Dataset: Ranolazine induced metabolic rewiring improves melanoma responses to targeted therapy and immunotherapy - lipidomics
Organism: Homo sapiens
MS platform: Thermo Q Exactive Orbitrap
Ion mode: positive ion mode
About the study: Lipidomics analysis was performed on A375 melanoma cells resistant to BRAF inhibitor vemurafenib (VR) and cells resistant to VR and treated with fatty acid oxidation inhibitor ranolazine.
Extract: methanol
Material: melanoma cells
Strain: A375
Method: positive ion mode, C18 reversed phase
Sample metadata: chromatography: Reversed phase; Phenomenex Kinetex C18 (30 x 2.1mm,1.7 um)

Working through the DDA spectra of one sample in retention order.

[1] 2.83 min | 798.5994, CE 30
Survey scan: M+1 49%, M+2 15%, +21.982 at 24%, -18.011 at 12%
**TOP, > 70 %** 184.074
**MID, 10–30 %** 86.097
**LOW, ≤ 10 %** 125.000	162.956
Peaks explained: 184.074 C5H15NO4P+, 86.097 C5H12N+. Ion formula C45H85NO8P+; adduct and structure open. Likely class: Glycerophospholipids.

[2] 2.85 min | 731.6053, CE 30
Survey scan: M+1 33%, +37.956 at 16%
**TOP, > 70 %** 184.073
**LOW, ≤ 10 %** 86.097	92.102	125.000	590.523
Fragments: 184.073 C5H15NO4P+, 86.097 C5H12N+. SM 36:1;O2, C41H83N2O6P, [M+H]+; sphingomyelin by its class-specific fragments. Only the total of carbons and double bonds is known.

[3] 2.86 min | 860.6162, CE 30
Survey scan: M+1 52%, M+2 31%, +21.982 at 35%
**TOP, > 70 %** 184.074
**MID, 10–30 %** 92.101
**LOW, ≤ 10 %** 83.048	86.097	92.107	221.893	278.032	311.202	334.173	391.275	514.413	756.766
PC 42:7, C50H86NO8P, [M+H]+; phosphatidylcholine by its class-specific fragments.

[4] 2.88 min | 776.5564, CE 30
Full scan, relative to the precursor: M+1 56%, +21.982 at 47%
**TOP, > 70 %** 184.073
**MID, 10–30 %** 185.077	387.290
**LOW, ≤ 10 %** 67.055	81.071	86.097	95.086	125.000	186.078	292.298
Ion formula C45H79NO7P+; adduct and structure open. Likely class: Glycerophospholipids.

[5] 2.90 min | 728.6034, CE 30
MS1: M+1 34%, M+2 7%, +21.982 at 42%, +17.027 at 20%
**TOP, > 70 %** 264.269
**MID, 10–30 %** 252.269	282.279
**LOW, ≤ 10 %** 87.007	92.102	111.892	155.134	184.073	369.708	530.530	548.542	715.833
Fragments are those of a hexosylceramide. Mass fits HexCer 18:1;O2/18:0, C42H81NO8, as [M+H]+.

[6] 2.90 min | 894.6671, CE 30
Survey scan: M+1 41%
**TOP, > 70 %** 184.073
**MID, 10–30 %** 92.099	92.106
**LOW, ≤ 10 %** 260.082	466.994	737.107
No annotation.

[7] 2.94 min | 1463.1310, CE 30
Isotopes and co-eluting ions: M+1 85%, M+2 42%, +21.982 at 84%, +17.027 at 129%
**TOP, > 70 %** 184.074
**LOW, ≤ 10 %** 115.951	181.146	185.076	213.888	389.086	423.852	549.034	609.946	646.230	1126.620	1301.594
No annotation.

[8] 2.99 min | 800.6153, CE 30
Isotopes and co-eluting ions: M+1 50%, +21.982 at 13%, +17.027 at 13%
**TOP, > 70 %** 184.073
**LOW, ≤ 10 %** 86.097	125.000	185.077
Peaks explained: 184.073 C5H15NO4P+, 86.097 C5H12N+. Ion formula C45H87NO8P+; adduct and structure open. Likely class: Glycerophospholipids.

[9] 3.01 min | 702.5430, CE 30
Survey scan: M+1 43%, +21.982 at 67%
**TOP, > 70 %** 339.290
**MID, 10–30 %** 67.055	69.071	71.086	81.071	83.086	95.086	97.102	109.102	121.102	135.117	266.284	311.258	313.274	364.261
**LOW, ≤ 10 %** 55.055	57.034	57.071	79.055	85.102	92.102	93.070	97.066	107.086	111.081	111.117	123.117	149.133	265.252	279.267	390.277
Ion formula C39H77NO7P+; adduct and structure open. Likely class: Glycerophospholipids.

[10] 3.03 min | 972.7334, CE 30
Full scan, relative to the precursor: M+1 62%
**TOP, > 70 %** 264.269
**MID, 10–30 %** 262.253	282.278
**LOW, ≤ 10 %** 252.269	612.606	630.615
C54H102NO13+ fits the precursor and fragments; [M+H]+ of C54H101NO13. Structure not assigned.

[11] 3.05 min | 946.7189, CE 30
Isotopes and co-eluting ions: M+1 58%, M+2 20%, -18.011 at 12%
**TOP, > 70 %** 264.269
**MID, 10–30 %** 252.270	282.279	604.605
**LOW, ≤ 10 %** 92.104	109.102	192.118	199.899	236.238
Fragment formulas: 604.605 C40H78NO2+, 264.269 C18H34N+, 252.270 C17H34N+. Ion C52H100NO13+, likely [M+H]+ of C52H99NO13; structure open. Likely class: Sphingolipids.

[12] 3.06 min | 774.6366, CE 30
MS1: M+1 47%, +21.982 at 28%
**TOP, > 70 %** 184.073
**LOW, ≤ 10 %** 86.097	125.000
Main product ions: 184.073 C5H15NO4P+, 86.097 C5H12N+. Level 3: PC O-36:1 | C44H88NO7P | [M+H]+.

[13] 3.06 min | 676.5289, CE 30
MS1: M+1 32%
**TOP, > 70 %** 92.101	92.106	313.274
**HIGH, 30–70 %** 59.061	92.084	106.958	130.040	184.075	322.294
Fragment formulas: 313.274 C19H37O3+, 184.075 C5H15NO4P+. Level 3: PC O-29:1 | C37H74NO7P | [M+H]+.

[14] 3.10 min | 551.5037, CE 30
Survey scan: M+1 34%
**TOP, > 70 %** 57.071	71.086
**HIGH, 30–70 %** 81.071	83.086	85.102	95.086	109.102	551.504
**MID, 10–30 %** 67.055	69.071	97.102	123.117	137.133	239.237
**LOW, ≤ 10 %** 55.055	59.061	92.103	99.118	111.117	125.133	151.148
Peaks explained: 95.086 C7H11+, 85.102 C6H13+, 71.086 C5H11+, 57.071 C4H9+. Ion formula C35H67O4+; adduct and structure open. Likely class: Glycerolipids.

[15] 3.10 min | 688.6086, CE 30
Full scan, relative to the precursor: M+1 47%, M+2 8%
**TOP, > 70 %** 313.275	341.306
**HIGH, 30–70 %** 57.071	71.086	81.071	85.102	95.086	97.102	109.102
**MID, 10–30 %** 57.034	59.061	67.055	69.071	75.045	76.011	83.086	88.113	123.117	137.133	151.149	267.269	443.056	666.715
Main product ions: 341.306 C21H41O3+, 313.275 C19H37O3+, 95.086 C7H11+, 85.102 C6H13+, 71.086 C5H11+, 57.071 C4H9+. Ion C40H82NO7+, likely [M+NH4]+ of C40H78O7; structure open. Likely class: Glycerolipids.
Candidates for C40H78O7 [M+NH4]+, with the chance of each: 0.08 CCCCCCCCCCCCCCCCCC(=O)OCC(O)COCC(O)COC(=O)CCCCCCCCCCCCCCC (in silico); 0.06 CCCCCCCCCCCCCCCCCC(=O)OCC(CO)OC(CO)COC(=O)CCCCCCCCCCCCCCC; 0.05 CC(C)CCCCCCCCCCCCCCC(=O)OCC(O)COCC(O)COC(=O)CCCCCCCCCCCCC(C)C (in silico); 0.81 not listed

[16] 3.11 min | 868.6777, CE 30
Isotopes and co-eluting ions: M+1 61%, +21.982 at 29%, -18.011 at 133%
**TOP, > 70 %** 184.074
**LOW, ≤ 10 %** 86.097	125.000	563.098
Fragment formulas: 184.074 C5H15NO4P+, 125.000 C2H6O4P+, 86.097 C5H12N+. Ion C50H95NO8P+, likely [M+H]+ of C50H94NO8P; structure open. Likely class: Glycerophospholipids.

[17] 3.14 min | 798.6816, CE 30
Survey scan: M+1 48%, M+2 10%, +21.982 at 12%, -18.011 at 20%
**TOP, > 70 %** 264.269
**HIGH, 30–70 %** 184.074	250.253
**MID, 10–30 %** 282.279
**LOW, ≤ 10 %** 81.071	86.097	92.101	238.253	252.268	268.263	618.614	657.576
[M+H]+ of HexCer 41:1;O2, C47H91NO8 (rule-based lipid annotation).

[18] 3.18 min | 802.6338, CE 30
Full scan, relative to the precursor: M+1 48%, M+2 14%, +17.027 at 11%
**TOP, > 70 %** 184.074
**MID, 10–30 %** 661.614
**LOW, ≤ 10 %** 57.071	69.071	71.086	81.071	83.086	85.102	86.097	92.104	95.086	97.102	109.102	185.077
Main product ions: 184.074 C5H15NO4P+, 95.086 C7H11+, 86.097 C5H12N+, 71.086 C5H11+. Ion formula C45H89NO8P+; adduct and structure open. Likely class: Glycerophospholipids.
